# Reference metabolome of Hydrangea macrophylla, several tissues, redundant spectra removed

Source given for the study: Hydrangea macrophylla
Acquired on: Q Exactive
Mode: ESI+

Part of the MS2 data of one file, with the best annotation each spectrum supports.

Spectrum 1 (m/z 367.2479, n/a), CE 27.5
275.2006 -> I=100 <C18H27O2+ (C3H8O3 lost)>
349.2374 -> I=30 <C21H33O4+ (H2O lost)>
81.0706 -> I=26 <C6H9+>
105.0703 -> I=25 <C8H9+>
93.0705 -> I=24 <C7H9+>
67.0551 -> I=22 <C5H7+>
91.0548 -> I=20 <C7H7+>
79.0549 -> I=19 <C6H7+>
133.1013 -> I=18 <C10H13+>
367.2482 -> I=18 <C21H35O5+ (precursor)>
131.0857 -> I=17 <C10H11+>
95.0860 -> I=17 <C7H11+>
107.0859 -> I=15 <C8H11+>
145.1012 -> I=14 <C11H13+>
257.1899 -> I=14 <C18H25O+ (C3H10O4 lost)>
119.0858 -> I=13 <C9H11+>
69.0706 -> I=13 <C5H9+>
147.1169 -> I=12 <C11H15+>
121.0651 -> I=11 <C8H9O+>
109.0651 -> I=10 <C7H9O+>
55.0551 -> I=10 <C4H7+>
293.2108 -> I=8
159.1172 -> I=8 <C12H15+>
95.0496 -> I=8 <C6H7O+>
121.1013 -> I=8 <C9H13+>
117.0703 -> I=6 <C9H9+>
109.1015 -> I=6 <C8H13+>
163.1117 -> I=6 <C11H15O+>
107.0495 -> I=6 <C7H7O+>
135.1166 -> I=6 <C10H15+>
123.0806 -> I=5 <C8H11O+>
276.2041 -> I=5
83.0498 -> I=5 <C5H7O+>
173.1326 -> I=5 <C13H17+ (C8H18O5 lost)>
135.0806 -> I=5 <C9H11O+>
149.0964 -> I=5 <C10H13O+>
The ion is C21H35O5+. (p = 1.00)

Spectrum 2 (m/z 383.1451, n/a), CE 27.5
203.0816 -> I=100 <C11H11N2O2+ (C6H12O6 lost)>
130.0653 -> I=65 <C9H8N+>
157.0761 -> I=65 <C10H9N2+>
175.0867 -> I=61 <C10H11N2O+>
221.0920 -> I=51 <C11H13N2O3+ (C6H10O5 lost)>
158.0602 -> I=50 <C10H8NO+>
263.1028 -> I=45 <C13H15N2O4+ (C4H8O4 lost)>
85.0291 -> I=35 <C4H5O2+>
217.0972 -> I=34 <C12H13N2O2+ (C5H10O6 lost)>
365.1342 -> I=33 <C17H21N2O7+ (H2O lost)>
144.0808 -> I=25 <C10H10N+>
245.0925 -> I=25 <C13H13N2O3+ (C4H10O5 lost)>
383.1434 -> I=24 <C17H23N2O8+ (precursor)>
145.0760 -> I=22 <C9H9N2+>
132.0447 -> I=20 <C8H6NO+>
200.0708 -> I=18 <C12H10NO2+ (C5H13NO6 lost)>
183.0918 -> I=15 <C12H11N2+>
185.0710 -> I=12 <C11H9N2O+ (C6H14O7 lost)>
199.0865 -> I=12 <C12H11N2O+ (C5H12O7 lost)>
227.0817 -> I=12
172.0757 -> I=12 <C11H10NO+>
347.1251 -> I=11 <C17H19N2O6+ (2 H2O lost)>
97.0290 -> I=11 <C5H5O2+>
69.0343 -> I=11 <C4H5O+>
171.0918 -> I=11 <C11H11N2+>
348.1075 -> I=9
209.0711 -> I=9 <C13H9N2O+ (C4H14O7 lost)>
146.0604 -> I=9 <C9H8NO+>
81.0342 -> I=8 <C5H5O+>
169.0759 -> I=8 <C11H9N2+>
231.0758 -> I=8
174.0548 -> I=7 <C10H8NO2+>
299.1035 -> I=7 <C16H15N2O4+ (CH8O4 lost)>
159.0916 -> I=7 <C10H11N2+>
204.0660 -> I=6 <C11H10NO3+ (C6H13NO5 lost)>
118.0655 -> I=6 <C8H8N+>
Ion C17H23N2O8+, likely [M+H]+ of C17H22N2O8; structure open. (p = 0.93)

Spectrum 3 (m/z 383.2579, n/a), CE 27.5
93.0704 -> I=100 <C7H9+>
221.1537 -> I=82 <C14H21O2+ (C11H14O lost)>
105.0703 -> I=79 <C8H9+>
383.2570 -> I=62 <C25H35O3+ (precursor)>
119.0858 -> I=54 <C9H11+>
121.1015 -> I=45 <C9H13+>
165.0912 -> I=43 <C10H13O2+>
95.0861 -> I=41 <C7H11+>
91.0548 -> I=40 <C7H7+>
107.0858 -> I=40 <C8H11+>
81.0706 -> I=36 <C6H9+>
145.1014 -> I=36 <C11H13+>
67.0551 -> I=34 <C5H7+>
157.1012 -> I=33 <C12H13+>
151.0755 -> I=33 <C9H11O2+>
133.1014 -> I=31 <C10H13+>
79.0549 -> I=29 <C6H7+>
95.0495 -> I=28 <C6H7O+>
123.0806 -> I=27 <C8H11O+>
143.0857 -> I=26 <C11H11+>
203.1434 -> I=26 <C14H19O+ (C11H16O2 lost)>
109.0653 -> I=25 <C7H9O+>
131.0857 -> I=24 <C10H11+>
135.0806 -> I=23 <C9H11O+>
147.0804 -> I=22 <C10H11O+>
109.1014 -> I=22 <C8H13+>
175.1120 -> I=21 <C12H15O+>
161.0961 -> I=20 <C11H13O+>
149.0960 -> I=20 <C10H13O+>
142.0778 -> I=18 <C11H10+•>
55.0551 -> I=17 <C4H7+>
159.1171 -> I=16 <C12H15+>
121.0652 -> I=15 <C8H9O+>
185.1327 -> I=14 <C14H17+ (C11H18O3 lost)>
137.0960 -> I=14 <C9H13O+>
97.0652 -> I=14 <C6H9O+>
Ion C25H35O3+, likely [M+H]+ of C25H34O3; structure open. (p = 0.74).
Structure candidates for C25H34O3 [M+H]+, most likely first: 5,6-epoxy-3-hydroxy-5,6-dihydro-12'-apo-beta-caroten-12'-al, CC(C=O)=CC=CC=C(C)C=CC=C(C)C=CC12OC1(C)CC(O)CC2(C)C 0.25; CC(C=O)=CC=CC=C(C)C=CC=C(C)C=C=C1C(C)(C)CC(O)CC1(C)O 0.04; CC(C=CC=C(C)C=CC1=C(C)C(=O)C(O)CC1(C)C)=CC=CC=C(C)CO (in silico) 0.03; other 0.68

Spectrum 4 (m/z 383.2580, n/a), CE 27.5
93.0705 -> I=100 <C7H9+>
105.0704 -> I=92 <C8H9+>
383.2576 -> I=91 <C25H35O3+ (precursor)>
221.1537 -> I=79 <C14H21O2+ (C11H14O lost)>
119.0859 -> I=66 <C9H11+>
151.0755 -> I=51 <C9H11O2+>
107.0860 -> I=50 <C8H11+>
91.0548 -> I=50 <C7H7+>
95.0860 -> I=47 <C7H11+>
157.1014 -> I=45 <C12H13+>
165.0913 -> I=44 <C10H13O2+>
121.1014 -> I=43 <C9H13+>
145.1013 -> I=43 <C11H13+>
81.0705 -> I=38 <C6H9+>
79.0549 -> I=36 <C6H7+>
123.0807 -> I=36 <C8H11O+>
109.0652 -> I=35 <C7H9O+>
203.1431 -> I=34 <C14H19O+ (C11H16O2 lost)>
67.0551 -> I=34 <C5H7+>
131.0856 -> I=32 <C10H11+>
133.1014 -> I=32 <C10H13+>
95.0498 -> I=30 <C6H7O+>
143.0857 -> I=29 <C11H11+>
175.1123 -> I=28 <C12H15O+>
161.0963 -> I=27 <C11H13O+>
149.0963 -> I=26 <C10H13O+>
142.0778 -> I=25 <C11H10+•>
135.0806 -> I=24 <C9H11O+>
147.0803 -> I=24 <C10H11O+>
109.1016 -> I=20 <C8H13+>
55.0551 -> I=20 <C4H7+>
185.1323 -> I=20 <C14H17+ (C11H18O3 lost)>
207.1384 -> I=18 <C13H19O2+ (C12H16O lost)>
159.1167 -> I=17 <C12H15+>
147.1171 -> I=17 <C11H15+>
137.0959 -> I=17 <C9H13O+>
Ion C25H35O3+, likely [M+H]+ of C25H34O3; structure open. Likely class: Prenol lipids. (p = 0.74).
Structure candidates for C25H34O3 [M+H]+, most likely first: 5,6-epoxy-3-hydroxy-5,6-dihydro-12'-apo-beta-caroten-12'-al, CC(C=O)=CC=CC=C(C)C=CC=C(C)C=CC12OC1(C)CC(O)CC2(C)C 0.25; CC(C=O)=CC=CC=C(C)C=CC=C(C)C=C=C1C(C)(C)CC(O)CC1(C)O 0.04; CC(C=CC=C(C)C=CC1=C(C)C(=O)C(O)CC1(C)C)=CC=CC=C(C)CO (in silico) 0.03; other 0.68

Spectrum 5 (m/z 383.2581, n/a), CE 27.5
93.0705 -> I=100 <C7H9+>
105.0704 -> I=80 <C8H9+>
221.1537 -> I=79 <C14H21O2+ (C11H14O lost)>
383.2576 -> I=64 <C25H35O3+ (precursor)>
119.0858 -> I=60 <C9H11+>
91.0548 -> I=55 <C7H7+>
95.0861 -> I=50 <C7H11+>
121.1014 -> I=49 <C9H13+>
107.0860 -> I=47 <C8H11+>
67.0551 -> I=42 <C5H7+>
165.0912 -> I=42 <C10H13O2+>
145.1012 -> I=42 <C11H13+>
157.1013 -> I=39 <C12H13+>
151.0755 -> I=38 <C9H11O2+>
81.0706 -> I=37 <C6H9+>
95.0497 -> I=33 <C6H7O+>
131.0857 -> I=32 <C10H11+>
203.1431 -> I=30 <C14H19O+ (C11H16O2 lost)>
133.1012 -> I=30 <C10H13+>
149.0963 -> I=29 <C10H13O+>
109.0652 -> I=28 <C7H9O+>
79.0549 -> I=28 <C6H7+>
143.0856 -> I=28 <C11H11+>
147.0805 -> I=26 <C10H11O+>
123.0807 -> I=26 <C8H11O+>
109.1016 -> I=25 <C8H13+>
135.0806 -> I=23 <C9H11O+>
142.0779 -> I=22 <C11H10+•>
159.1170 -> I=20 <C12H15+>
161.0964 -> I=19 <C11H13O+>
175.1120 -> I=19 <C12H15O+>
55.0551 -> I=18 <C4H7+>
147.1169 -> I=18 <C11H15+>
69.0344 -> I=17 <C4H5O+>
185.1327 -> I=17 <C14H17+ (C11H18O3 lost)>
137.0965 -> I=16 <C9H13O+>
Ion C25H35O3+, likely [M+H]+ of C25H34O3; structure open. (p = 0.74).
Structure candidates for C25H34O3 [M+H]+, most likely first: 5,6-epoxy-3-hydroxy-5,6-dihydro-12'-apo-beta-caroten-12'-al, CC(C=O)=CC=CC=C(C)C=CC=C(C)C=CC12OC1(C)CC(O)CC2(C)C 0.25; CC(C=O)=CC=CC=C(C)C=CC=C(C)C=C=C1C(C)(C)CC(O)CC1(C)O 0.04; CC(C=CC=C(C)C=CC1=C(C)C(=O)C(O)CC1(C)C)=CC=CC=C(C)CO (in silico) 0.03; other 0.68

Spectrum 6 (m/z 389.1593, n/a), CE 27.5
181.0495 -> I=100 <C9H9O4+>
209.0808 -> I=61 <C11H13O4+ (C10H12O3 lost)>
389.1599 -> I=46 <C21H25O7+ (precursor)>
177.0546 -> I=39 <C10H9O3+>
137.0596 -> I=36 <C8H9O2+>
55.0187 -> I=36 <C3H3O+>
167.0704 -> I=29 <C9H11O3+>
175.0754 -> I=21 <C11H11O2+>
131.0492 -> I=20 <C9H7O+>
149.0598 -> I=14 <C9H9O2+>
107.0495 -> I=13 <C7H7O+>
103.0546 -> I=13 <C8H7+>
371.1487 -> I=13
189.0911 -> I=11 <C12H13O2+>
163.0752 -> I=10 <C10H11O2+>
97.0654 -> I=10 <C6H9O+>
129.0702 -> I=9 <C10H9+>
65.0394 -> I=9 <C5H5+>
157.0649 -> I=8 <C11H9O+>
277.0855 -> I=8
91.0550 -> I=7 <C7H7+>
95.0498 -> I=7 <C6H7O+>
67.0549 -> I=7 <C5H7+>
171.0653 -> I=7 <C8H11O4+>
85.0290 -> I=7 <C4H5O2+>
228.0482 -> I=7
339.1253 -> I=7
217.0858 -> I=7 <C13H13O3+ (C8H12O4 lost)>
123.0443 -> I=6 <C7H7O2+>
105.0702 -> I=6 <C8H9+>
121.0651 -> I=5 <C8H9O+>
79.0549 -> I=5 <C6H7+>
81.0706 -> I=5 <C6H9+>
95.0862 -> I=5 <C7H11+>
249.0917 -> I=5
181.0855 -> I=4 <C10H13O3+>
The ion is C21H25O7+. Likely class: Furanoid lignans. (p = 1.00)

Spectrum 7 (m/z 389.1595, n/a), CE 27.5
181.0495 -> I=100 <C9H9O4+>
209.0808 -> I=67 <C11H13O4+ (C10H12O3 lost)>
389.1595 -> I=48 <C21H25O7+ (precursor)>
137.0597 -> I=44 <C8H9O2+>
55.0187 -> I=38 <C3H3O+>
177.0547 -> I=37 <C10H9O3+>
167.0704 -> I=28 <C9H11O3+>
131.0493 -> I=26 <C9H7O+>
103.0545 -> I=19 <C8H7+>
371.1495 -> I=16 <C21H23O6+ (H2O lost)>
339.1238 -> I=16 <C20H19O5+ (CH6O2 lost)>
175.0754 -> I=15 <C11H11O2+>
107.0497 -> I=15 <C7H7O+>
189.0909 -> I=14 <C12H13O2+>
149.0597 -> I=13 <C9H9O2+>
277.0863 -> I=11 <C18H13O3+ (C3H12O4 lost)>
67.0551 -> I=11 <C5H7+>
97.0652 -> I=11 <C6H9O+>
129.0698 -> I=11 <C10H9+>
85.0290 -> I=11 <C4H5O2+>
65.0393 -> I=10 <C5H5+>
219.1019 -> I=10 <C13H15O3+ (C8H10O4 lost)>
217.0855 -> I=10 <C13H13O3+ (C8H12O4 lost)>
163.0753 -> I=10 <C10H11O2+>
157.0648 -> I=9 <C11H9O+>
95.0497 -> I=9 <C6H7O+>
171.0656 -> I=8 <C8H11O4+>
79.0549 -> I=8 <C6H7+>
123.0445 -> I=8 <C7H7O2+>
145.0645 -> I=7 <C10H9O+>
69.9822 -> I=7
261.0910 -> I=7 <C18H13O2+ (C3H12O5 lost)>
174.0676 -> I=7
81.0705 -> I=6 <C6H9+>
91.0549 -> I=6 <C7H7+>
249.0914 -> I=6
The ion is C21H25O7+. Likely class: Furanoid lignans. (p = 1.00)

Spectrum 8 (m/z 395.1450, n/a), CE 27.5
187.0867 -> I=100 <C11H11N2O+>
215.0816 -> I=97 <C12H11N2O2+ (C6H12O6 lost)>
377.1345 -> I=59 <C18H21N2O7+ (H2O lost)>
87.0447 -> I=46 <C4H7O2+>
147.0553 -> I=31 <C8H7N2O+>
233.0923 -> I=22 <C12H13N2O3+ (C6H10O5 lost)>
159.0555 -> I=16 <C9H7N2O+>
69.0344 -> I=13 <C4H5O+>
129.0449 -> I=8 <C8H5N2+>
177.0659 -> I=8 <C9H9N2O2+>
85.0291 -> I=7 <C4H5O2+>
127.0391 -> I=7 <C6H7O3+>
97.0288 -> I=5 <C5H5O2+>
81.0340 -> I=3
378.1361 -> I=2
216.0846 -> I=2
The ion is C18H23N2O8+. (p = 1.00)

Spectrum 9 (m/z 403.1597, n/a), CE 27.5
109.0288 -> I=100 <C6H5O2+>
177.0547 -> I=96 <C10H9O3+>
165.0547 -> I=83 <C9H9O3+>
107.0496 -> I=79 <C7H7O+>
209.0808 -> I=63 <C11H13O4+ (C7H14O6 lost)>
149.0598 -> I=32 <C9H9O2+>
139.0391 -> I=28 <C7H7O3+>
95.0496 -> I=25 <C6H7O+>
79.0549 -> I=24 <C6H7+>
151.0389 -> I=24 <C8H7O3+>
121.0649 -> I=22 <C8H9O+>
59.0500 -> I=17 <C3H7O+>
109.0652 -> I=14 <C7H9O+>
85.0290 -> I=12 <C4H5O2+>
123.0444 -> I=12 <C7H7O2+>
167.0702 -> I=11 <C9H11O3+>
103.0547 -> I=9 <C8H7+>
93.0705 -> I=9 <C7H9+>
131.0491 -> I=7 <C9H7O+>
91.0549 -> I=6 <C7H7+>
71.0498 -> I=6 <C4H7O+>
195.0654 -> I=6 <C10H11O4+>
67.0550 -> I=5 <C5H7+>
81.0340 -> I=5 <C5H5O+>
139.0752 -> I=5 <C8H11O2+>
69.0342 -> I=5 <C4H5O+>
159.0443 -> I=5 <C10H7O2+>
53.0394 -> I=4 <C4H5+>
137.0596 -> I=4 <C8H9O2+>
81.0706 -> I=4
111.0444 -> I=4
97.0289 -> I=3
191.0700 -> I=3
241.1065 -> I=3
223.0962 -> I=3
183.0655 -> I=3
Ion C18H27O10+, likely [M+H]+ of C18H26O10; structure open. (p = 0.86)

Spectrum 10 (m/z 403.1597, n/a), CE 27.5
109.0288 -> I=100 <C6H5O2+>
177.0547 -> I=93 <C10H9O3+>
165.0549 -> I=81 <C9H9O3+>
107.0495 -> I=70 <C7H7O+>
209.0810 -> I=67 <C11H13O4+ (C7H14O6 lost)>
139.0390 -> I=34 <C7H7O3+>
149.0597 -> I=31 <C9H9O2+>
95.0497 -> I=26 <C6H7O+>
121.0651 -> I=24 <C8H9O+>
151.0391 -> I=23 <C8H7O3+>
79.0549 -> I=22 <C6H7+>
59.0500 -> I=16 <C3H7O+>
109.0649 -> I=12 <C7H9O+>
167.0701 -> I=11 <C9H11O3+>
85.0291 -> I=11 <C4H5O2+>
103.0546 -> I=10 <C8H7+>
93.0704 -> I=9 <C7H9+>
123.0443 -> I=9 <C7H7O2+>
139.0751 -> I=8 <C8H11O2+>
67.0549 -> I=6 <C5H7+>
81.0340 -> I=6 <C5H5O+>
171.0651 -> I=6 <C8H11O4+>
131.0491 -> I=5 <C9H7O+>
191.0700 -> I=5 <C11H11O3+>
91.0546 -> I=5 <C7H7+>
71.0498 -> I=5 <C4H7O+>
195.0654 -> I=5 <C10H11O4+>
69.0341 -> I=5 <C4H5O+>
97.0289 -> I=5 <C5H5O2+>
241.1044 -> I=5
111.0444 -> I=4 <C6H7O2+>
137.0599 -> I=4 <C8H9O2+>
159.0440 -> I=4 <C10H7O2+>
53.0394 -> I=4
181.0857 -> I=4
83.0496 -> I=4
Ion C18H27O10+, likely [M+H]+ of C18H26O10; structure open. (p = 0.86)

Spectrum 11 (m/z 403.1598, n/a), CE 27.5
109.0288 -> I=100 <C6H5O2+>
177.0547 -> I=92 <C10H9O3+>
165.0548 -> I=90 <C9H9O3+>
107.0496 -> I=80 <C7H7O+>
209.0810 -> I=69 <C11H13O4+ (C7H14O6 lost)>
149.0599 -> I=38 <C9H9O2+>
139.0391 -> I=32 <C7H7O3+>
95.0498 -> I=24 <C6H7O+>
79.0550 -> I=22 <C6H7+>
151.0389 -> I=20 <C8H7O3+>
121.0651 -> I=19 <C8H9O+>
59.0500 -> I=17 <C3H7O+>
167.0704 -> I=13 <C9H11O3+>
85.0290 -> I=12 <C4H5O2+>
123.0444 -> I=12 <C7H7O2+>
109.0651 -> I=12 <C7H9O+>
103.0546 -> I=11 <C8H7+>
93.0706 -> I=9 <C7H9+>
139.0755 -> I=8 <C8H11O2+>
91.0549 -> I=7 <C7H7+>
131.0493 -> I=7 <C9H7O+>
195.0657 -> I=6 <C10H11O4+>
69.0343 -> I=6 <C4H5O+>
67.0550 -> I=6 <C5H7+>
71.0499 -> I=5 <C4H7O+>
191.0702 -> I=5 <C11H11O3+>
137.0598 -> I=5 <C8H9O2+>
111.0446 -> I=5 <C6H7O2+>
53.0395 -> I=4 <C4H5+>
81.0342 -> I=4 <C5H5O+>
97.0288 -> I=4 <C5H5O2+>
83.0498 -> I=4 <C5H7O+>
181.0495 -> I=4
183.0655 -> I=4
159.0441 -> I=4
71.0135 -> I=3
Ion C18H27O10+, likely [M+H]+ of C18H26O10; structure open. (p = 0.86)

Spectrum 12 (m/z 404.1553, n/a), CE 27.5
207.0654 -> I=100 <C11H11O4+ (C6H15NO6 lost)>
175.0391 -> I=40 <C10H7O3+>
225.0759 -> I=39 <C11H13O5+ (C6H13NO5 lost)>
119.0495 -> I=26 <C8H7O+>
147.0442 -> I=21 <C9H7O2+>
91.0549 -> I=18 <C7H7+>
192.0418 -> I=12 <C10H8O4+•>
85.0291 -> I=10 <C4H5O2+>
97.0290 -> I=4
69.0343 -> I=3
164.0470 -> I=2
Ion C17H26NO10+, likely [M+NH4]+ of C17H22O10; structure open. Likely class: Organooxygen compounds. (p = 0.97).
Structure candidates for C17H22O10 [M+NH4]+, most likely first: Sinapic acid O-glucoside, COc1cc(C=CC(=O)O)cc(OC)c1OC1OC(CO)C(O)C(O)C1O 0.44; Sinapoylhexoside, COc1cc(C=CC(=O)OC2OC(CO)C(O)C(O)C2O)cc(OC)c1O 0.40; other 0.16

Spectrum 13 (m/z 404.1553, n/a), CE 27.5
207.0654 -> I=100 <C11H11O4+ (C6H15NO6 lost)>
175.0392 -> I=43 <C10H7O3+>
225.0758 -> I=36 <C11H13O5+ (C6H13NO5 lost)>
119.0495 -> I=24 <C8H7O+>
147.0441 -> I=23 <C9H7O2+>
91.0549 -> I=16 <C7H7+>
192.0419 -> I=11 <C10H8O4+•>
85.0291 -> I=9 <C4H5O2+>
97.0290 -> I=4
179.0703 -> I=3
69.0342 -> I=3
164.0467 -> I=3
208.0699 -> I=2
Ion C17H26NO10+, likely [M+NH4]+ of C17H22O10; structure open. Likely class: Organooxygen compounds. (p = 1.00).
Structure candidates for C17H22O10 [M+NH4]+, most likely first: Sinapic acid O-glucoside, COc1cc(C=CC(=O)O)cc(OC)c1OC1OC(CO)C(O)C(O)C1O 0.49; Sinapoylhexoside, COc1cc(C=CC(=O)OC2OC(CO)C(O)C(O)C2O)cc(OC)c1O 0.18; other 0.33

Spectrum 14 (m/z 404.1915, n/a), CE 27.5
225.1122 -> I=100 <C12H17O4+ (C6H13NO5 lost)>
161.0962 -> I=76 <C11H13O+>
109.0288 -> I=13 <C6H5O2+>
127.0393 -> I=11 <C6H7O3+>
99.0446 -> I=11 <C5H7O2+>
133.1015 -> I=10 <C10H13+>
71.0499 -> I=10 <C4H7O+>
105.0704 -> I=10 <C8H9+>
81.0706 -> I=9 <C6H9+>
79.0549 -> I=8 <C6H7+>
85.0291 -> I=8 <C4H5O2+>
119.0859 -> I=6 <C9H11+>
97.0652 -> I=6 <C6H9O+>
81.0343 -> I=6 <C5H5O+>
91.0549 -> I=6 <C7H7+>
207.1021 -> I=6 <C12H15O3+ (C6H15NO6 lost)>
151.1119 -> I=6 <C10H15O+>
69.0341 -> I=5 <C4H5O+>
95.0495 -> I=5 <C6H7O+>
55.0550 -> I=5 <C4H7+>
67.0549 -> I=5 <C5H7+>
147.0802 -> I=5 <C10H11O+>
98.9846 -> I=4
123.0805 -> I=4 <C8H11O+>
189.0910 -> I=4 <C12H13O2+>
143.0855 -> I=4
53.0393 -> I=4
93.0704 -> I=4
226.1158 -> I=4
387.1019 -> I=4
107.0858 -> I=3
57.0343 -> I=3
107.0495 -> I=3
162.0992 -> I=3
155.0105 -> I=3
111.0443 -> I=3
Ion C18H30NO9+, likely [M+NH4]+ of C18H26O9; structure open. (p = 0.99)

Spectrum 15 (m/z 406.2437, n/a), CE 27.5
209.1538 -> I=100 <C13H21O2+ (C6H15NO6 lost)>
95.0497 -> I=79 <C6H7O+>
346.1113 -> I=41
374.1070 -> I=26
153.0910 -> I=23 <C9H13O2+>
328.1012 -> I=21
167.1430 -> I=21 <C11H19O+>
99.0445 -> I=19 <C5H7O2+>
151.1118 -> I=19 <C10H15O+>
83.0498 -> I=18 <C5H7O+>
55.0551 -> I=18 <C4H7+>
107.0860 -> I=16 <C8H11+>
97.0654 -> I=15 <C6H9O+>
85.0290 -> I=14 <C4H5O2+>
191.1431 -> I=13 <C13H19O+>
109.1015 -> I=12 <C8H13+>
81.0706 -> I=11 <C6H9+>
79.0547 -> I=11 <C6H7+>
310.0902 -> I=11
300.1062 -> I=10
105.0700 -> I=10 <C8H9+>
133.1015 -> I=10 <C10H13+>
121.1016 -> I=9 <C9H13+>
254.0994 -> I=9
67.0549 -> I=9 <C5H7+>
135.0805 -> I=9 <C9H11O+>
282.0955 -> I=9
70.0658 -> I=9
84.0814 -> I=9
111.0443 -> I=9 <C6H7O2+>
240.0841 -> I=8
86.0970 -> I=8
69.0342 -> I=8 <C4H5O+>
83.0861 -> I=8 <C6H11+>
95.0861 -> I=8 <C7H11+>
91.0546 -> I=7 <C7H7+>
Ion C19H36NO8+, likely [M+NH4]+ of C19H32O8; structure open. (p = 0.95)

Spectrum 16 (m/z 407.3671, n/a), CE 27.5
407.3673 -> I=100 <C30H47+ (precursor)>
95.0861 -> I=52 <C7H11+>
81.0706 -> I=34 <C6H9+>
109.1016 -> I=31 <C8H13+>
107.0860 -> I=26 <C8H11+>
257.2261 -> I=23 <C19H29+ (C11H18 lost)>
119.0859 -> I=21 <C9H11+>
121.1015 -> I=19 <C9H13+>
69.0707 -> I=17 <C5H9+>
105.0703 -> I=17 <C8H9+>
93.0704 -> I=16 <C7H9+>
147.1169 -> I=15 <C11H15+>
159.1169 -> I=15 <C12H15+>
67.0551 -> I=14 <C5H7+>
145.1012 -> I=14 <C11H13+>
149.1326 -> I=14 <C11H17+>
133.1014 -> I=14 <C10H13+>
269.2264 -> I=14 <C20H29+ (C10H18 lost)>
201.1639 -> I=14 <C15H21+>
123.1170 -> I=13 <C9H15+>
135.1169 -> I=13 <C10H15+>
203.1796 -> I=13 <C15H23+>
137.1325 -> I=12 <C10H17+>
161.1324 -> I=11 <C12H17+>
191.1794 -> I=10 <C14H23+>
215.1794 -> I=10 <C16H23+ (C14H24 lost)>
189.1639 -> I=10 <C14H21+>
255.2110 -> I=10 <C19H27+ (C11H20 lost)>
173.1325 -> I=9 <C13H17+>
131.0856 -> I=9 <C10H11+>
217.1951 -> I=9 <C16H25+ (C14H22 lost)>
163.1481 -> I=8 <C12H19+>
175.1484 -> I=8 <C13H19+>
55.0552 -> I=8 <C4H7+>
229.1954 -> I=8 <C17H25+ (C13H22 lost)>
187.1482 -> I=8 <C14H19+>
The ion is C30H47+. (p = 0.97)

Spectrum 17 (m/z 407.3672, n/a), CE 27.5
407.3675 -> I=100 <C30H47+ (precursor)>
95.0861 -> I=73 <C7H11+>
119.0857 -> I=50 <C9H11+>
81.0705 -> I=49 <C6H9+>
109.1015 -> I=47 <C8H13+>
107.0859 -> I=45 <C8H11+>
121.1014 -> I=42 <C9H13+>
105.0703 -> I=30 <C8H9+>
133.1013 -> I=29 <C10H13+>
189.1638 -> I=29 <C14H21+>
93.0704 -> I=29 <C7H9+>
147.1169 -> I=26 <C11H15+>
161.1326 -> I=26 <C12H17+>
135.1169 -> I=25 <C10H15+>
203.1793 -> I=24 <C15H23+>
123.1170 -> I=24 <C9H15+>
159.1167 -> I=23 <C12H15+>
191.1794 -> I=23 <C14H23+>
217.1951 -> I=22 <C16H25+ (C14H22 lost)>
67.0551 -> I=22 <C5H7+>
145.1012 -> I=21 <C11H13+>
149.1325 -> I=21 <C11H17+>
69.0707 -> I=20 <C5H9+>
163.1481 -> I=18 <C12H19+>
215.1797 -> I=18 <C16H23+ (C14H24 lost)>
201.1638 -> I=16 <C15H21+>
175.1482 -> I=16 <C13H19+>
173.1327 -> I=15 <C13H17+>
79.0549 -> I=15 <C6H7+>
91.0548 -> I=14 <C7H7+>
131.0856 -> I=12 <C10H11+>
55.0551 -> I=12 <C4H7+>
187.1480 -> I=12 <C14H19+>
83.0861 -> I=11 <C6H11+>
137.1324 -> I=10 <C10H17+>
177.1637 -> I=10 <C13H21+>
The ion is C30H47+. (p = 0.97)

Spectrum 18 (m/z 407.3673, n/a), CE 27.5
407.3675 -> I=100 <C30H47+ (precursor)>
95.0860 -> I=67 <C7H11+>
81.0705 -> I=47 <C6H9+>
107.0859 -> I=45 <C8H11+>
109.1015 -> I=44 <C8H13+>
119.0858 -> I=43 <C9H11+>
121.1014 -> I=36 <C9H13+>
203.1794 -> I=29 <C15H23+>
133.1013 -> I=27 <C10H13+>
105.0703 -> I=27 <C8H9+>
93.0704 -> I=26 <C7H9+>
161.1325 -> I=25 <C12H17+>
147.1168 -> I=23 <C11H15+>
189.1638 -> I=23 <C14H21+>
135.1169 -> I=23 <C10H15+>
123.1171 -> I=22 <C9H15+>
159.1169 -> I=22 <C12H15+>
67.0550 -> I=22 <C5H7+>
217.1949 -> I=21 <C16H25+ (C14H22 lost)>
191.1793 -> I=20 <C14H23+>
69.0706 -> I=20 <C5H9+>
149.1325 -> I=20 <C11H17+>
145.1012 -> I=17 <C11H13+>
163.1480 -> I=14 <C12H19+>
201.1638 -> I=14 <C15H21+>
173.1328 -> I=14 <C13H17+>
175.1483 -> I=13 <C13H19+>
215.1795 -> I=13 <C16H23+ (C14H24 lost)>
55.0551 -> I=12 <C4H7+>
131.0857 -> I=12 <C10H11+>
79.0549 -> I=11 <C6H7+>
91.0547 -> I=10 <C7H7+>
83.0862 -> I=10 <C6H11+>
187.1484 -> I=9 <C14H19+>
137.1325 -> I=9 <C10H17+>
177.1638 -> I=9 <C13H21+>
The ion is C30H47+. (p = 0.97)
